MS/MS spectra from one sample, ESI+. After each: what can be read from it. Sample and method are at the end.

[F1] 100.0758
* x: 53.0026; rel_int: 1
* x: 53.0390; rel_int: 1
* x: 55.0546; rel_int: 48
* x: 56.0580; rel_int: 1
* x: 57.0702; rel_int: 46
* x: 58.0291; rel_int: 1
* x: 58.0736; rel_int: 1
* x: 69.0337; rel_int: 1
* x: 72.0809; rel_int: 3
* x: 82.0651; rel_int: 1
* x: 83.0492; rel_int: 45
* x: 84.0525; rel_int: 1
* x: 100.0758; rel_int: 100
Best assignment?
Ion formula C5H10NO+; adduct and structure open. Estimated probability 1.00. tR 3.6 min.
Assigned peaks: 55.0546 C4H7+; 57.0702 C4H9+; 72.0809 C4H10N+; 83.0492 C5H7O+; 100.0758 C5H10NO+ (precursor)

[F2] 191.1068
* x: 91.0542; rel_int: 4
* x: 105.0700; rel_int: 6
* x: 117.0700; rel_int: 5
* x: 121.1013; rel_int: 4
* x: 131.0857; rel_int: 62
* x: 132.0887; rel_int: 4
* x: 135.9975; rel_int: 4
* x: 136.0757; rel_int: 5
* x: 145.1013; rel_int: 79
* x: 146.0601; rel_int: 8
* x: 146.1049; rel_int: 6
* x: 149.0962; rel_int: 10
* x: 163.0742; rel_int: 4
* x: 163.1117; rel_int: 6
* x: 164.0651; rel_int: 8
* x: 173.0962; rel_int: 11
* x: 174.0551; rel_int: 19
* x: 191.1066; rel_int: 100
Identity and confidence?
Ion formula C12H15O2+; adduct and structure open. Possibly formed in the source. Estimated probability 1.00. tR 3.5 min.
Assigned peaks: 91.0542 C7H7+; 105.0700 C8H9+; 117.0700 C9H9+; 131.0857 C10H11+; 145.1013 C11H13+; 149.0962 C10H13O+; 163.1117 C11H15O+; 173.0962 C12H13O+; 191.1066 C12H15O2+ (precursor)

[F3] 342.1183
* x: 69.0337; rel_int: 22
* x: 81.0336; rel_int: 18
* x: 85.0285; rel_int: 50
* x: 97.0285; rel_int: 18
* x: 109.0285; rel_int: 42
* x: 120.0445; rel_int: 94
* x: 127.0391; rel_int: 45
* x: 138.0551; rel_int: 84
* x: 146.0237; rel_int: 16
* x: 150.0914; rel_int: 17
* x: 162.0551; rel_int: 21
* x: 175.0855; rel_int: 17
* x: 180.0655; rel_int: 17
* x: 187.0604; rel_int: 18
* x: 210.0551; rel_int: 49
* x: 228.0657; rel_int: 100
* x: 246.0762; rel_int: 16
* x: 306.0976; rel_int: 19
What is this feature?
Likely formula C15H19NO8 ([M+H]+, ion C15H20NO8+). Class: Benzene and substituted derivatives. Estimated probability 0.99. tR 3.3 min.
Possible structures for C15H19NO8 [M+H]+ (probability): CC(=O)OCC1OC(Nc2ccccc2C(=O)O)C(O)C(O)C1O (in silico) 18%; something else 82%
Assigned peaks: 69.0337 C4H5O+; 81.0336 C5H5O+; 85.0285 C4H5O2+; 97.0285 C5H5O2+; 109.0285 C6H5O2+; 120.0445 C7H6NO+; 127.0391 C6H7O3+; 138.0551 C7H8NO2+; 150.0914 C9H12NO+; 162.0551 C9H8NO2+; 180.0655 C9H10NO3+; 187.0604 C8H11O5+; 210.0551 C13H8NO2+; 228.0657 C13H10NO3+; 246.0762 C13H12NO4+; 306.0976 C15H16NO6+

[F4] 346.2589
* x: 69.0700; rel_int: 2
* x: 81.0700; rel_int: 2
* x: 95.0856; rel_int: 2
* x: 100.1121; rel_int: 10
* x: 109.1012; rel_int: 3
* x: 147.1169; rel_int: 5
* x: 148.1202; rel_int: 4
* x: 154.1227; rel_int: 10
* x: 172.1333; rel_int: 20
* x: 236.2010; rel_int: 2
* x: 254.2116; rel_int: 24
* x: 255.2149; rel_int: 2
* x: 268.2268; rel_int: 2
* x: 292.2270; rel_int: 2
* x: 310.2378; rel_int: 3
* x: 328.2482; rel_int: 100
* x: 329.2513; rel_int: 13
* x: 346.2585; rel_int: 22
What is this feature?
Likely formula C18H35NO5 ([M+H]+, ion C18H36NO5+). Estimated probability 0.97. tR 3.3 min.
Assigned peaks: 100.1121 C6H14N+; 147.1169 C11H15+; 154.1227 C9H16NO+; 172.1333 C9H18NO2+; 254.2116 C15H28NO2+; 328.2482 C18H34NO4+; 346.2585 C18H36NO5+ (precursor)

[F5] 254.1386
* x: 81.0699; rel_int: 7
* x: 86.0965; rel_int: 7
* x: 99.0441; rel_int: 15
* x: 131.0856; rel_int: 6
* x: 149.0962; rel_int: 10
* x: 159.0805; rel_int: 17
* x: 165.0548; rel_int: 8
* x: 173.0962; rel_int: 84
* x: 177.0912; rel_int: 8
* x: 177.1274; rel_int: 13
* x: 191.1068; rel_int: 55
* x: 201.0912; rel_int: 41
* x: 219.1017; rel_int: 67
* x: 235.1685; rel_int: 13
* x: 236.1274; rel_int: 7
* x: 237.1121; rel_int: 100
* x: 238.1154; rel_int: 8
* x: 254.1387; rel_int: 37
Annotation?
Ion formula C13H20NO4+; adduct and structure open. Estimated probability 1.00. tR 3.3 min.
Assigned peaks: 81.0699 C6H9+; 99.0441 C5H7O2+; 131.0856 C10H11+; 149.0962 C10H13O+; 159.0805 C11H11O+; 165.0548 C9H9O3+; 173.0962 C12H13O+; 177.0912 C11H13O2+; 177.1274 C12H17O+; 191.1068 C12H15O2+; 201.0912 C13H13O2+; 219.1017 C13H15O3+; 236.1274 C13H18NO3+; 237.1121 C13H17O4+; 254.1387 C13H20NO4+ (precursor)

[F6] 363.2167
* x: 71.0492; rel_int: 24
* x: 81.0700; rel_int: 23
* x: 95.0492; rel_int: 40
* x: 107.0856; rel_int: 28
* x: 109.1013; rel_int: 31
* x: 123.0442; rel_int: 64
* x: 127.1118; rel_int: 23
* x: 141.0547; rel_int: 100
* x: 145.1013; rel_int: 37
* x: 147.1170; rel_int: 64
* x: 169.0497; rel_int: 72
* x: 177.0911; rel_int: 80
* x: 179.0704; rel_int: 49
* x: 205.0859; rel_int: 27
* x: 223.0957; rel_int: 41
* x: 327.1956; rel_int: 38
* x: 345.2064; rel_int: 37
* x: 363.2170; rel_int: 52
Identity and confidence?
Ion formula C21H31O5+; adduct and structure open. Estimated probability 1.00. tR 3.4 min.
Assigned peaks: 71.0492 C4H7O+; 81.0700 C6H9+; 95.0492 C6H7O+; 107.0856 C8H11+; 109.1013 C8H13+; 123.0442 C7H7O2+; 127.1118 C8H15O+; 141.0547 C7H9O3+; 145.1013 C11H13+; 147.1170 C11H15+; 169.0497 C8H9O4+; 177.0911 C11H13O2+; 179.0704 C10H11O3+; 205.0859 C12H13O3+; 223.0957 C12H15O4+; 327.1956 C21H27O3+; 345.2064 C21H29O4+; 363.2170 C21H31O5+ (precursor)

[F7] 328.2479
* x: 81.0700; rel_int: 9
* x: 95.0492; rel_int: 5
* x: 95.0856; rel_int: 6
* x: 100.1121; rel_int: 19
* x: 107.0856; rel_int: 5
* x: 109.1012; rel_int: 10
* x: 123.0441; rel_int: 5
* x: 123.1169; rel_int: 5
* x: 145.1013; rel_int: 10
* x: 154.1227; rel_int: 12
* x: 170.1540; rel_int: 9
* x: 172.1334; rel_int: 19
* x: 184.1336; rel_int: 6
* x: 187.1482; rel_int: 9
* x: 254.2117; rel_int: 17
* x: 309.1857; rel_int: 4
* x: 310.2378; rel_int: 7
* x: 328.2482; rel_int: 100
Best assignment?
Ion formula C18H34NO4+; adduct and structure open. Estimated probability 0.99. tR 3.5 min.
Assigned peaks: 81.0700 C6H9+; 95.0492 C6H7O+; 95.0856 C7H11+; 100.1121 C6H14N+; 107.0856 C8H11+; 109.1012 C8H13+; 123.0441 C7H7O2+; 123.1169 C9H15+; 145.1013 C11H13+; 154.1227 C9H16NO+; 170.1540 C10H20NO+; 172.1334 C9H18NO2+; 184.1336 C10H18NO2+; 254.2117 C15H28NO2+; 310.2378 C18H32NO3+; 328.2482 C18H34NO4+ (precursor)

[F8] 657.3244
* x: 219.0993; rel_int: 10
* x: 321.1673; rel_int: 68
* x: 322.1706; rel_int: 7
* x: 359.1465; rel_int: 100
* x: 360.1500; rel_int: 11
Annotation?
Unknown. tR 3.2 min.

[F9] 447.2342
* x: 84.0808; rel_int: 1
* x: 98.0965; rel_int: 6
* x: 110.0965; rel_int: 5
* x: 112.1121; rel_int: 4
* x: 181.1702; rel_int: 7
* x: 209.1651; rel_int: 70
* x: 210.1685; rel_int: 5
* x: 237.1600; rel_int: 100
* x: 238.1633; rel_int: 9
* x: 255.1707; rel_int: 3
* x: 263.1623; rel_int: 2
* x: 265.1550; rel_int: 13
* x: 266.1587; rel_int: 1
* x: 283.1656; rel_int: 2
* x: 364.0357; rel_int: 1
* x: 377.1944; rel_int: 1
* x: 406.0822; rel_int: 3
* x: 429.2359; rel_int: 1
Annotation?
Unassigned. tR 3.6 min.

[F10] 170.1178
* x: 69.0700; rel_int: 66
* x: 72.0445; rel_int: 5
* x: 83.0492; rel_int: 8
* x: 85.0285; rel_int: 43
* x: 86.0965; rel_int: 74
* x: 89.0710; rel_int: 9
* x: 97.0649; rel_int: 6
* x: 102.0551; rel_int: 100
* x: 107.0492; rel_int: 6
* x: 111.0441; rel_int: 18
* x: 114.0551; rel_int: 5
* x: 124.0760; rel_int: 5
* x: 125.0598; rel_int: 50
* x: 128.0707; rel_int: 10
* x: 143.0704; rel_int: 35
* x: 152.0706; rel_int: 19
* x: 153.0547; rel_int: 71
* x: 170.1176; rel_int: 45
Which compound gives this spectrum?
Ion formula C9H16NO2+; adduct and structure open. Estimated probability 0.99. tR 3.3 min.
Assigned peaks: 69.0700 C5H9+; 72.0445 C3H6NO+; 83.0492 C5H7O+; 85.0285 C4H5O2+; 86.0965 C5H12N+; 97.0649 C6H9O+; 102.0551 C4H8NO2+; 107.0492 C7H7O+; 111.0441 C6H7O2+; 114.0551 C5H8NO2+; 124.0760 C7H10NO+; 125.0598 C7H9O2+; 128.0707 C6H10NO2+; 170.1176 C9H16NO2+ (precursor)

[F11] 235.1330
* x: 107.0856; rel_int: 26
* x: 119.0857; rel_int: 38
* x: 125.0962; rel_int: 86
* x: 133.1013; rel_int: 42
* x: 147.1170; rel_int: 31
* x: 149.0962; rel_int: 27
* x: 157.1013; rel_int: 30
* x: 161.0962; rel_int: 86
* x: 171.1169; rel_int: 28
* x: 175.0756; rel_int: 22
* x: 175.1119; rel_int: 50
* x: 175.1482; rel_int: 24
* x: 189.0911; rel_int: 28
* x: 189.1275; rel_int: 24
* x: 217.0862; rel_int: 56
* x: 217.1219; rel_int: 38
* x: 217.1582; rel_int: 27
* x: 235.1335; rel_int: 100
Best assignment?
Ion formula C14H19O3+; adduct and structure open. Estimated probability 0.99. tR 3.6 min.
Assigned peaks: 107.0856 C8H11+; 119.0857 C9H11+; 125.0962 C8H13O+; 133.1013 C10H13+; 147.1170 C11H15+; 149.0962 C10H13O+; 157.1013 C12H13+; 161.0962 C11H13O+; 171.1169 C13H15+; 175.0756 C11H11O2+; 175.1119 C12H15O+; 189.0911 C12H13O2+; 189.1275 C13H17O+; 217.1219 C14H17O2+; 235.1335 C14H19O3+ (precursor)

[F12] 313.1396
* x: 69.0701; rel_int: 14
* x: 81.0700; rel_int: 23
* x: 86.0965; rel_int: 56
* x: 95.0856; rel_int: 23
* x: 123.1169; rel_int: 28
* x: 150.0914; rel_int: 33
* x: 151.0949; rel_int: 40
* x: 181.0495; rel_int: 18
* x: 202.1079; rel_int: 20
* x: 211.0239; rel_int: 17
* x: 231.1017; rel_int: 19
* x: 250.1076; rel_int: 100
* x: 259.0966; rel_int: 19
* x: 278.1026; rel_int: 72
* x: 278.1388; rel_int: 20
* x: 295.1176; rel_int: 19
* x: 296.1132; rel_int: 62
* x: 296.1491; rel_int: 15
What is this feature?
Ion formula C14H21N2O6+; adduct and structure open. Estimated probability 0.91. tR 3.5 min.
Assigned peaks: 69.0701 C5H9+; 81.0700 C6H9+; 86.0965 C5H12N+; 95.0856 C7H11+; 123.1169 C9H15+; 150.0914 C9H12NO+; 181.0495 C9H9O4+; 202.1079 C9H16NO4+; 211.0239 C9H7O6+; 250.1076 C13H16NO4+; 278.1026 C14H16NO5+; 296.1132 C14H18NO6+

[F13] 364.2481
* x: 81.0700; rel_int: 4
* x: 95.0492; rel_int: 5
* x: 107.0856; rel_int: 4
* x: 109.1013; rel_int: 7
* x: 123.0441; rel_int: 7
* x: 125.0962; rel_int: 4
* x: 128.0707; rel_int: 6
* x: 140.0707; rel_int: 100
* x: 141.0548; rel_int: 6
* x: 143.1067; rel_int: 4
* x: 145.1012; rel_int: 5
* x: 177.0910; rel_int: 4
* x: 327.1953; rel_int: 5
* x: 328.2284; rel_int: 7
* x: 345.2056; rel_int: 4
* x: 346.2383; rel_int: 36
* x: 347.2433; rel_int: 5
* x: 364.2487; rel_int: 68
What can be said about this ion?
Ion formula C21H34NO4+; adduct and structure open. Estimated probability 0.99. tR 3.4 min.
Assigned peaks: 81.0700 C6H9+; 95.0492 C6H7O+; 107.0856 C8H11+; 109.1013 C8H13+; 123.0441 C7H7O2+; 128.0707 C6H10NO2+; 140.0707 C7H10NO2+; 141.0548 C7H9O3+; 145.1012 C11H13+; 328.2284 C21H30NO2+; 346.2383 C21H32NO3+; 364.2487 C21H34NO4+ (precursor)

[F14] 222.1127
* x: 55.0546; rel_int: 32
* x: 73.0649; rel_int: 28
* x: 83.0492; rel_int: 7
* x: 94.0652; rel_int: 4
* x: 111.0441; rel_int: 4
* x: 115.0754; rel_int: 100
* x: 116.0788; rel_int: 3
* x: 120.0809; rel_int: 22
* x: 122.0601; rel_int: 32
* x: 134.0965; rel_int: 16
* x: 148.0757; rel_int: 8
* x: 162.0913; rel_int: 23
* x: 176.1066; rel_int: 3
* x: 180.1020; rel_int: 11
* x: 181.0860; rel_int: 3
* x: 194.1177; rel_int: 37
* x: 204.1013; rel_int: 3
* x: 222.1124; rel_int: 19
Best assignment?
Ion formula C12H16NO3+; adduct and structure open. Estimated probability 0.99. tR 3.5 min.
Assigned peaks: 55.0546 C4H7+; 73.0649 C4H9O+; 83.0492 C5H7O+; 111.0441 C6H7O2+; 115.0754 C6H11O2+; 120.0809 C8H10N+; 122.0601 C7H8NO+; 134.0965 C9H12N+; 148.0757 C9H10NO+; 162.0913 C10H12NO+; 180.1020 C10H14NO2+; 194.1177 C11H16NO2+; 222.1124 C12H16NO3+ (precursor)

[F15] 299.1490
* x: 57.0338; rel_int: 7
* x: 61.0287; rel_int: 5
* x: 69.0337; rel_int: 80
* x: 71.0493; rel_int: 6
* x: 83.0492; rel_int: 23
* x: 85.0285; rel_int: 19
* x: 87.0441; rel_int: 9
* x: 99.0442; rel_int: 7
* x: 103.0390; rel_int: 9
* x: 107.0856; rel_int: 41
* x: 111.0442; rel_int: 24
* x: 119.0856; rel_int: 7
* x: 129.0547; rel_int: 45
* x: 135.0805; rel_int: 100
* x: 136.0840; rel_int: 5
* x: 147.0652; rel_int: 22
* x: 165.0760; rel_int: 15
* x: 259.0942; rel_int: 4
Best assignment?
Likely formula C15H22O6 ([M+H]+, ion C15H23O6+). Estimated probability 0.98. tR 3.3 min.
Possible structures for C15H22O6 [M+H]+ (probability): Cc1ccc(C2OCC(O)C(C(O)C(O)CO)O2)cc1C 14%; Cc1ccc(C2OC(CO)C(O)C(C(O)CO)O2)cc1C 11%; Cc1ccc(C2OCC(O)C(C(O)C(O)CO)O2)c(C)c1 5%; something else 70%
Assigned peaks: 57.0338 C3H5O+; 61.0287 C2H5O2+; 69.0337 C4H5O+; 71.0493 C4H7O+; 83.0492 C5H7O+; 85.0285 C4H5O2+; 87.0441 C4H7O2+; 99.0442 C5H7O2+; 103.0390 C4H7O3+; 107.0856 C8H11+; 111.0442 C6H7O2+; 119.0856 C9H11+; 129.0547 C6H9O3+; 135.0805 C9H11O+; 147.0652 C6H11O4+; 165.0760 C6H13O5+

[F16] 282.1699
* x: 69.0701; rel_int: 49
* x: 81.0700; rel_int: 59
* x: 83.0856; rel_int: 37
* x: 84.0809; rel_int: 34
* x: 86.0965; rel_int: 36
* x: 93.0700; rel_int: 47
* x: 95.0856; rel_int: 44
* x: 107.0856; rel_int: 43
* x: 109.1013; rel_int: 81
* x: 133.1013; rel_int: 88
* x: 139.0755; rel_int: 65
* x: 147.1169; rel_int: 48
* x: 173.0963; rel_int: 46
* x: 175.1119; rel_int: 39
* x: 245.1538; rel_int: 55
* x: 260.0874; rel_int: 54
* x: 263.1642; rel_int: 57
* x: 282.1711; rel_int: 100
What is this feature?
Ion formula C15H24NO4+; adduct and structure open. Estimated probability 0.99. tR 3.3 min.
Assigned peaks: 69.0701 C5H9+; 81.0700 C6H9+; 83.0856 C6H11+; 93.0700 C7H9+; 95.0856 C7H11+; 107.0856 C8H11+; 109.1013 C8H13+; 133.1013 C10H13+; 139.0755 C8H11O2+; 147.1169 C11H15+; 173.0963 C12H13O+; 175.1119 C12H15O+; 282.1711 C15H24NO4+ (precursor)

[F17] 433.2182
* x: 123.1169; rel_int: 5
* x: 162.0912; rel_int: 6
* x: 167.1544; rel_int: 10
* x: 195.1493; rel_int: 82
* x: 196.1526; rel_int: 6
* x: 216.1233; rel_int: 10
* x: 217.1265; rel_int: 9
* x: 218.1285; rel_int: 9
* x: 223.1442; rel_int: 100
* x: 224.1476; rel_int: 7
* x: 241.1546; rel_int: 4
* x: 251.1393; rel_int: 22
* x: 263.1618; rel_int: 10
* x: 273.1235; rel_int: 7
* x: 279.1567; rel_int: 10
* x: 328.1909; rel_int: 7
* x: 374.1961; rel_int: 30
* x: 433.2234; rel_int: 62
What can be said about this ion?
No annotation. tR 3.4 min.

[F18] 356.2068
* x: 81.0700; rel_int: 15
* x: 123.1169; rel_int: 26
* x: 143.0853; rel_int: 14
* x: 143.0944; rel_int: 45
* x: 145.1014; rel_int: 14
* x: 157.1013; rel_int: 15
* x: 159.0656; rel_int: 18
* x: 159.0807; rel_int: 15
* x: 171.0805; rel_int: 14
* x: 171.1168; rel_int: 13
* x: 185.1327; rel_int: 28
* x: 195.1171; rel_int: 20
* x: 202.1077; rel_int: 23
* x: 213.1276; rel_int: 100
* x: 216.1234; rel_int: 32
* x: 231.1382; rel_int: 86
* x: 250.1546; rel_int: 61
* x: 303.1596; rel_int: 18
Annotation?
Ion formula C18H30NO6+; adduct and structure open. Estimated probability 0.98. tR 3.5 min.
Assigned peaks: 81.0700 C6H9+; 123.1169 C9H15+; 143.0853 C11H11+; 157.1013 C12H13+; 159.0656 C7H11O4+; 159.0807 C11H11O+; 171.0805 C12H11O+; 171.1168 C13H15+; 185.1327 C14H17+; 195.1171 C15H15+; 202.1077 C9H16NO4+; 213.1276 C15H17O+; 216.1234 C10H18NO4+; 231.1382 C15H19O2+; 303.1596 C18H23O4+

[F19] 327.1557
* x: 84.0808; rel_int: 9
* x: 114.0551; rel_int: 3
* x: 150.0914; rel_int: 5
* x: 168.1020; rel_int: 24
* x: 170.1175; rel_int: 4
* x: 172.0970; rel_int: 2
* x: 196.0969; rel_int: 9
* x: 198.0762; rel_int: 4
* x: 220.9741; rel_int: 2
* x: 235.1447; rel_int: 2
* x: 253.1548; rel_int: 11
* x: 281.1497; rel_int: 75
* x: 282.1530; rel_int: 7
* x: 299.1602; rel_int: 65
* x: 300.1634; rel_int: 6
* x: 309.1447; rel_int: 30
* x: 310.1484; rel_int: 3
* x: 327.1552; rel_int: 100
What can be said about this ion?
Ion formula C15H23N2O6+; adduct and structure open. Estimated probability 1.00. tR 3.3 min.
Assigned peaks: 84.0808 C5H10N+; 114.0551 C5H8NO2+; 150.0914 C9H12NO+; 168.1020 C9H14NO2+; 170.1175 C9H16NO2+; 196.0969 C10H14NO3+; 198.0762 C9H12NO4+; 253.1548 C13H21N2O3+; 281.1497 C14H21N2O4+; 299.1602 C14H23N2O5+; 309.1447 C15H21N2O5+; 327.1552 C15H23N2O6+ (precursor)

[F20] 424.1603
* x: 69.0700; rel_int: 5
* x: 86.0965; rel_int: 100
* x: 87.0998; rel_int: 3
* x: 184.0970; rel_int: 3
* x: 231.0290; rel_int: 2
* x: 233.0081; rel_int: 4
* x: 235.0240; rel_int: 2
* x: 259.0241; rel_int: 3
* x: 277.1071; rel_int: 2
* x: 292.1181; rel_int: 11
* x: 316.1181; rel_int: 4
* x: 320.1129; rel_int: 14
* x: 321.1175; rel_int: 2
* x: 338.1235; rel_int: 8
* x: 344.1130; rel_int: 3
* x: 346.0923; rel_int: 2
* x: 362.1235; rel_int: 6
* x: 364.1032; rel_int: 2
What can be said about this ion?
Likely formula C20H25NO9 ([M+H]+, ion C20H26NO9+). Estimated probability 0.95. tR 3.4 min.
Assigned peaks: 69.0700 C5H9+; 86.0965 C5H12N+; 292.1181 C15H18NO5+; 320.1129 C16H18NO6+; 338.1235 C16H20NO7+; 362.1235 C18H20NO7+

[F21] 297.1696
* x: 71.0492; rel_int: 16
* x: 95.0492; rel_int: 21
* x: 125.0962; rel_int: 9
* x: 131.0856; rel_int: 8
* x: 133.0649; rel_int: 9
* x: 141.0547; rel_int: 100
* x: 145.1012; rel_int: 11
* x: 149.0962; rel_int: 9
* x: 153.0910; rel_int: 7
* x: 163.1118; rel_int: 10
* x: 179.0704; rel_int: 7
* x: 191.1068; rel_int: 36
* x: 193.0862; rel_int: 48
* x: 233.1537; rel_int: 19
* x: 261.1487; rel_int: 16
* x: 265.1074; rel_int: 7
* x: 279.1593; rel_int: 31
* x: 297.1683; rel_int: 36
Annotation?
Ion formula C16H25O5+; adduct and structure open. Estimated probability 1.00. tR 3.4 min.
Assigned peaks: 71.0492 C4H7O+; 95.0492 C6H7O+; 125.0962 C8H13O+; 131.0856 C10H11+; 133.0649 C9H9O+; 141.0547 C7H9O3+; 145.1012 C11H13+; 149.0962 C10H13O+; 153.0910 C9H13O2+; 163.1118 C11H15O+; 179.0704 C10H11O3+; 191.1068 C12H15O2+; 193.0862 C11H13O3+; 233.1537 C15H21O2+; 261.1487 C16H21O3+; 279.1593 C16H23O4+; 297.1683 C16H25O5+ (precursor)

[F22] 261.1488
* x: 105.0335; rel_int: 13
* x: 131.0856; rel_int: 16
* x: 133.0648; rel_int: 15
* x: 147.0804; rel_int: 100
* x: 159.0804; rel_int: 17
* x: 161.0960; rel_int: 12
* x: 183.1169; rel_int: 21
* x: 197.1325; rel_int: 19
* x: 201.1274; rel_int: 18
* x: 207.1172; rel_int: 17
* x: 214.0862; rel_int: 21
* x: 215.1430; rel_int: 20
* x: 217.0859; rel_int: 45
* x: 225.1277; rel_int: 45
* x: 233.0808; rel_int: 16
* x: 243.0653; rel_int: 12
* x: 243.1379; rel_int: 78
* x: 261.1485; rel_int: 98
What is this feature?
Ion formula C16H21O3+; adduct and structure open. Estimated probability 1.00. Possibly an in-source product of F21. tR 3.4 min.
Assigned peaks: 105.0335 C7H5O+; 131.0856 C10H11+; 133.0648 C9H9O+; 147.0804 C10H11O+; 159.0804 C11H11O+; 161.0960 C11H13O+; 183.1169 C14H15+; 197.1325 C15H17+; 201.1274 C14H17O+; 207.1172 C16H15+; 215.1430 C15H19O+; 217.0859 C13H13O3+; 225.1277 C16H17O+; 243.1379 C16H19O2+; 261.1485 C16H21O3+ (precursor)

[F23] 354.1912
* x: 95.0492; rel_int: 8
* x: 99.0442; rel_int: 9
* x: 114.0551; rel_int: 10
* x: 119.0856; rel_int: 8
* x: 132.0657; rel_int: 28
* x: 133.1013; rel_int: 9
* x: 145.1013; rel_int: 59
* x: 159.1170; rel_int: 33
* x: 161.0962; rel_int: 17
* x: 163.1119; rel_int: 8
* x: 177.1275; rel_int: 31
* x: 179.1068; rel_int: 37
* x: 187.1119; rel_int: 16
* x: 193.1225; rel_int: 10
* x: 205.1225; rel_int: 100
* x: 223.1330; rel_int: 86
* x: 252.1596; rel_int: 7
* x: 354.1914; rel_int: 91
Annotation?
Ion formula C18H28NO6+; adduct and structure open. Estimated probability 0.94. tR 3.4 min.
Assigned peaks: 95.0492 C6H7O+; 99.0442 C5H7O2+; 114.0551 C5H8NO2+; 119.0856 C9H11+; 132.0657 C5H10NO3+; 133.1013 C10H13+; 145.1013 C11H13+; 159.1170 C12H15+; 161.0962 C11H13O+; 163.1119 C11H15O+; 177.1275 C12H17O+; 179.1068 C11H15O2+; 187.1119 C13H15O+; 193.1225 C12H17O2+; 205.1225 C13H17O2+; 223.1330 C13H19O3+; 252.1596 C14H22NO3+; 354.1914 C18H28NO6+ (precursor)

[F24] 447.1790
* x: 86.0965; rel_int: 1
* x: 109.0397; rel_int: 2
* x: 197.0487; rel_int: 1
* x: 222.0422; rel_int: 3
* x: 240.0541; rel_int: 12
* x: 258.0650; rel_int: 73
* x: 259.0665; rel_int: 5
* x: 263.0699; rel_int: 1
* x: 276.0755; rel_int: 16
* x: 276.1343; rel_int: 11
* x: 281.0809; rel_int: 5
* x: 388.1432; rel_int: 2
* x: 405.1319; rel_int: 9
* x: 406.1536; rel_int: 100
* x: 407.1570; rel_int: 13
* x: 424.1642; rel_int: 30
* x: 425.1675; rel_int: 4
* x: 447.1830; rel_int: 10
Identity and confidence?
Unassigned. tR 3.3 min.

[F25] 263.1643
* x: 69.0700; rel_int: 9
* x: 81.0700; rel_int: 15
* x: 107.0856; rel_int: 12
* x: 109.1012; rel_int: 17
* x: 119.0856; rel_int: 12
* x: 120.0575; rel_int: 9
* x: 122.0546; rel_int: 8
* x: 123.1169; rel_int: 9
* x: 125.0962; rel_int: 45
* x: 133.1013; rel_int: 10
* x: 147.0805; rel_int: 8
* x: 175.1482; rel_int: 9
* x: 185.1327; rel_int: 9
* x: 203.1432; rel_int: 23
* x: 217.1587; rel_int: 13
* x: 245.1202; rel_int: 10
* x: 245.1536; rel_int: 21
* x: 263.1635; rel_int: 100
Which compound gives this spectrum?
Ion formula C16H23O3+; adduct and structure open. Estimated probability 1.00. tR 3.4 min.
Assigned peaks: 69.0700 C5H9+; 81.0700 C6H9+; 107.0856 C8H11+; 109.1012 C8H13+; 119.0856 C9H11+; 120.0575 C8H8O+•; 123.1169 C9H15+; 125.0962 C8H13O+; 133.1013 C10H13+; 147.0805 C10H11O+; 175.1482 C13H19+; 185.1327 C14H17+; 203.1432 C14H19O+; 217.1587 C15H21O+; 245.1536 C16H21O2+; 263.1635 C16H23O3+ (precursor)

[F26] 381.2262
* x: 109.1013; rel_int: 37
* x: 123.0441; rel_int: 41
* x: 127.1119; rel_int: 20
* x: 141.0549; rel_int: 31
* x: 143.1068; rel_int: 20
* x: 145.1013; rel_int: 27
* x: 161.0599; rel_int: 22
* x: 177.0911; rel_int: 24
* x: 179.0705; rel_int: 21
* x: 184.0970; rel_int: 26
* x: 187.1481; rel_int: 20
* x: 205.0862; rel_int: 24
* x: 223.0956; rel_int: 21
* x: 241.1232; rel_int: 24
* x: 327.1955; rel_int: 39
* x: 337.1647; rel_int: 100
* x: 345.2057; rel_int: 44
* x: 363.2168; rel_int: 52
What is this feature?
Likely formula C21H32O6 ([M+H]+, ion C21H33O6+). Estimated probability 0.90. tR 3.3 min.
Assigned peaks: 109.1013 C8H13+; 123.0441 C7H7O2+; 127.1119 C8H15O+; 141.0549 C7H9O3+; 143.1068 C8H15O2+; 145.1013 C11H13+; 161.0599 C10H9O2+; 177.0911 C11H13O2+; 179.0705 C10H11O3+; 187.1481 C14H19+; 205.0862 C12H13O3+; 327.1955 C21H27O3+; 337.1647 C18H25O6+; 345.2057 C21H29O4+; 363.2168 C21H31O5+

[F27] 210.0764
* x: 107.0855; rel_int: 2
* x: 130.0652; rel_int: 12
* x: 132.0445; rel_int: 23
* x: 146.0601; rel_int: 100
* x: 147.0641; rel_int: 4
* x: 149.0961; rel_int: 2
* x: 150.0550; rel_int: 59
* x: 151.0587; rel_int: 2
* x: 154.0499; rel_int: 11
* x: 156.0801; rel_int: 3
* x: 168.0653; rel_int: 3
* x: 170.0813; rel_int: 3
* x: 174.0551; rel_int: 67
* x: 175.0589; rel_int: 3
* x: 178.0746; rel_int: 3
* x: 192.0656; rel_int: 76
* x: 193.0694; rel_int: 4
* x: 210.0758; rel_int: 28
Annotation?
Likely formula C10H11NO4 ([M+H]+, ion C10H12NO4+). Estimated probability 0.97. tR 3.6 min.
Assigned peaks: 130.0652 C9H8N+; 132.0445 C8H6NO+; 146.0601 C9H8NO+; 150.0550 C8H8NO2+; 154.0499 C7H8NO3+; 174.0551 C10H8NO2+; 192.0656 C10H10NO3+; 210.0758 C10H12NO4+ (precursor)

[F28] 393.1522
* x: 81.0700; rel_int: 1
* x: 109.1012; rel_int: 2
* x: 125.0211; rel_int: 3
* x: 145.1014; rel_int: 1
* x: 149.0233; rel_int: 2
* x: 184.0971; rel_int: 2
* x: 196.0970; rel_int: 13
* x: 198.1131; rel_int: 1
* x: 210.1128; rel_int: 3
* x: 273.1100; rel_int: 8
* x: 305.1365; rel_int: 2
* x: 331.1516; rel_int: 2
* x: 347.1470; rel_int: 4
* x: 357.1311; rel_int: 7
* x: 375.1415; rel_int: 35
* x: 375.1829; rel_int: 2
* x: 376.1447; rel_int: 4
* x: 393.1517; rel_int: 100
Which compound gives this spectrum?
Likely formula C18H26O8 ([M+Na]+, ion C18H26NaO8+). Estimated probability 0.97. tR 3.5 min.
Assigned peaks: 109.1012 C8H13+; 125.0211 C4H6NaO3+; 149.0233 C8H5O3+; 273.1100 C14H18NaO4+; 305.1365 C15H22NaO5+; 331.1516 C17H24NaO5+; 347.1470 C17H24NaO6+; 375.1415 C18H24NaO7+; 393.1517 C18H26NaO8+ (precursor)

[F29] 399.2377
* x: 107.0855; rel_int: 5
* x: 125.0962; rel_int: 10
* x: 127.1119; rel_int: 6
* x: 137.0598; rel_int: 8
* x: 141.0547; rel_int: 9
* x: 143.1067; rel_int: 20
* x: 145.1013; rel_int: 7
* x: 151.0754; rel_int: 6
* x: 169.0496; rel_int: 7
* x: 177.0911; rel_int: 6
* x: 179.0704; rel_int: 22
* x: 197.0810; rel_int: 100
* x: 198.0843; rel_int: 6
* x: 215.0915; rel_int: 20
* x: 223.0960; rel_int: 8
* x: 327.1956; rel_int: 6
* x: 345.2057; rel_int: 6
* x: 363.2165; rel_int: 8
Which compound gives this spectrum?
Likely formula C21H34O7 ([M+H]+, ion C21H35O7+). Estimated probability 0.97. tR 3.5 min.
Assigned peaks: 107.0855 C8H11+; 125.0962 C8H13O+; 127.1119 C8H15O+; 137.0598 C8H9O2+; 141.0547 C7H9O3+; 143.1067 C8H15O2+; 145.1013 C11H13+; 151.0754 C9H11O2+; 169.0496 C8H9O4+; 177.0911 C11H13O2+; 179.0704 C10H11O3+; 197.0810 C10H13O4+; 215.0915 C10H15O5+; 223.0960 C12H15O4+; 327.1956 C21H27O3+; 345.2057 C21H29O4+; 363.2165 C21H31O5+

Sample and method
Organism: Alternaria
Instrument: Q Exactive
Preparation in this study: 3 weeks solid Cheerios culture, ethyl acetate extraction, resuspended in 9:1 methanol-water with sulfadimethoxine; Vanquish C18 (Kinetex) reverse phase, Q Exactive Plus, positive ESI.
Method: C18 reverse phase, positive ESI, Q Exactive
Time: 3 weeks
Material: fungal culture extract
Extract: ethyl acetate
Data set: Chemical and Genetic Fungal Diversity
Keywords: LCMS, ALTERNARIA
